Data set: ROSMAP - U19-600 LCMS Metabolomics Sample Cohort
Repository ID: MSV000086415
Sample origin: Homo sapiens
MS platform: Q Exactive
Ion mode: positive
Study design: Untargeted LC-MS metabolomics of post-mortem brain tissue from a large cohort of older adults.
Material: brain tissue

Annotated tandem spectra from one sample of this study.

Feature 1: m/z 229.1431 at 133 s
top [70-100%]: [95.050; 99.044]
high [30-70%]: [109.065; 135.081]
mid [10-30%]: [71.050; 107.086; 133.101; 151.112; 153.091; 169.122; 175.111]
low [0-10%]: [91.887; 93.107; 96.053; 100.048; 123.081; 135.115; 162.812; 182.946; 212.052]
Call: C12H21O4+; most likely C12H20O4 as [M+H]+. No structure assigned.
Peak assignments: 175.111 C12H15O+ (3 H2O lost) | 169.122 C10H17O2+ (C2H4O2 lost) | 153.091 C9H13O2+ (C3H8O2 lost) | 151.112 C10H15O+ (C2H6O3 lost) | 135.081 C9H11O+ (C3H10O3 lost) | 133.101 C10H13+ (C2H8O4 lost) | 123.081 C8H11O+ | 109.065 C7H9O+ | 107.086 C8H11+ | 99.044 C5H7O2+ | 95.050 C6H7O+ | 71.050 C4H7O+

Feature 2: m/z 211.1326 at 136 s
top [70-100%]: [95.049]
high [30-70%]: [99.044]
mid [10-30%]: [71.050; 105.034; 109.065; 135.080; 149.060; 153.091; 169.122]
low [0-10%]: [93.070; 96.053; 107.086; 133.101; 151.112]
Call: Ion formula C12H19O3+; adduct and structure open.
Peak assignments: 169.122 C10H17O2+ (C2H2O lost) | 153.091 C9H13O2+ (C3H6O lost) | 151.112 C10H15O+ (C2H4O2 lost) | 149.060 C9H9O2+ (C3H10O lost) | 135.080 C9H11O+ (C3H8O2 lost) | 133.101 C10H13+ (C2H6O3 lost) | 109.065 C7H9O+ | 107.086 C8H11+ | 105.034 C7H5O+ | 99.044 C5H7O2+ | 95.049 C6H7O+ | 93.070 C7H9+ | 71.050 C4H7O+

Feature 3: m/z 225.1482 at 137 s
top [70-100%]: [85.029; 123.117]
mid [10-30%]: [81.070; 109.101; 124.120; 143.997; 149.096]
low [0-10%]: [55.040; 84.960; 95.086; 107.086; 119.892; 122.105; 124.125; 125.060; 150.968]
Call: C13H21O3+; most likely C13H20O3 as [M+H]+. No structure assigned.
Peak assignments: 149.096 C10H13O+ (C3H8O2 lost) | 125.060 C7H9O2+ | 123.117 C9H15+ | 109.101 C8H13+ | 107.086 C8H11+ | 95.086 C7H11+ | 85.029 C4H5O2+ | 81.070 C6H9+

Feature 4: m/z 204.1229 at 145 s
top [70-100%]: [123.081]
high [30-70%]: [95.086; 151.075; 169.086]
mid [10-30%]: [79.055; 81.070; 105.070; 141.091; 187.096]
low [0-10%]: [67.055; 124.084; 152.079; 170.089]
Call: Ion formula C9H18NO4+; adduct and structure open.
Peak assignments: 187.096 C9H15O4+ (NH3 lost) | 169.086 C9H13O3+ (H2O + NH3 lost) | 151.075 C9H11O2+ (2 H2O + NH3 lost) | 141.091 C8H13O2+ (CH5NO2 lost) | 123.081 C8H11O+ (CH7NO3 lost) | 105.070 C8H9+ (CH9NO4 lost) | 95.086 C7H11+ | 81.070 C6H9+ | 79.055 C6H7+ | 67.055 C5H7+

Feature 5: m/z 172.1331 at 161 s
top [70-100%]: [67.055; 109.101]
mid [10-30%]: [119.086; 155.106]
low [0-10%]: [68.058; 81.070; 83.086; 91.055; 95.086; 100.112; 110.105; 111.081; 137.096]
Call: Ion formula C9H18NO2+; adduct and structure open.
Peak assignments: 155.106 C9H15O2+ (NH3 lost) | 137.096 C9H13O+ (H2O + NH3 lost) | 119.086 C9H11+ (2 H2O + NH3 lost) | 111.081 C7H11O+ (C2H7NO lost) | 109.101 C8H13+ (CH5NO2 lost) | 95.086 C7H11+ (C2H7NO2 lost) | 91.055 C7H7+ (C2H11NO2 lost) | 83.086 C6H11+ (C3H7NO2 lost) | 81.070 C6H9+ (C3H9NO2 lost) | 67.055 C5H7+

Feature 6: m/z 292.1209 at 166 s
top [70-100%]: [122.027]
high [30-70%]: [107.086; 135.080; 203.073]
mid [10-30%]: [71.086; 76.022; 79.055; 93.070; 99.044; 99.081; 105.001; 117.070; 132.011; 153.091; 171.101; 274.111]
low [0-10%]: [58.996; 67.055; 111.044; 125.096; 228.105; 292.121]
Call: C12H22NO5S+; most likely C12H21NO5S as [M+H]+. No structure assigned.
Peak assignments: 292.121 precursor | 274.111 C12H20NO4S+ (H2O lost) | 228.105 C11H18NO2S+ (CH2O2 + H2O lost) | 203.073 C9H15O3S+ (C3H7NO2 lost) | 171.101 C9H15O3+ | 153.091 C9H13O2+ | 135.080 C9H11O+ | 132.011 C4H6NO2S+ | 125.096 C8H13O+ | 122.027 C3H8NO2S+ | 117.070 C9H9+ | 111.044 C6H7O2+ | 107.086 C8H11+ | 105.001 C3H5O2S+ | 99.081 C6H11O+ | 99.044 C5H7O2+ | 93.070 C7H9+ | 79.055 C6H7+ | 76.022 C2H6NS+ | 71.086 C5H11+ | 67.055 C5H7+ | 58.996 C2H3S+

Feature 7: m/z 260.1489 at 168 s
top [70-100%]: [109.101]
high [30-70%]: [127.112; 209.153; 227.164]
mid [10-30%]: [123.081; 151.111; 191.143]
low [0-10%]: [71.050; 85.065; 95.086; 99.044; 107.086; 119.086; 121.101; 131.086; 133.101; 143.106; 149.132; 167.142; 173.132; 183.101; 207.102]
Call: C12H22NO5+; most likely C12H18O5 as [M+NH4]+. No structure assigned.
Peak assignments: 207.102 C12H15O3+ (2 H2O + NH3 lost) | 183.101 C10H15O3+ (C2H7NO2 lost) | 167.142 C11H19O+ (CH3NO4 lost) | 151.111 C10H15O+ | 149.132 C11H17+ | 143.106 C8H15O2+ | 133.101 C10H13+ | 131.086 C10H11+ | 127.112 C8H15O+ | 123.081 C8H11O+ | 121.101 C9H13+ | 119.086 C9H11+ | 109.101 C8H13+ | 107.086 C8H11+ | 99.044 C5H7O2+ | 95.086 C7H11+ | 85.065 C5H9O+ | 71.050 C4H7O+

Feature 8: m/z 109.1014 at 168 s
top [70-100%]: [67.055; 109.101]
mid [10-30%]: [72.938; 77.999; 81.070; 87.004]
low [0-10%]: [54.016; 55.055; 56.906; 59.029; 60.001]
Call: Ion formula C8H13+; adduct and structure open. Possibly formed in the source.
Peak assignments: 109.101 precursor | 81.070 C6H9+ (C2H4 lost) | 67.055 C5H7+ (C3H6 lost) | 55.055 C4H7+ (C4H6 lost)
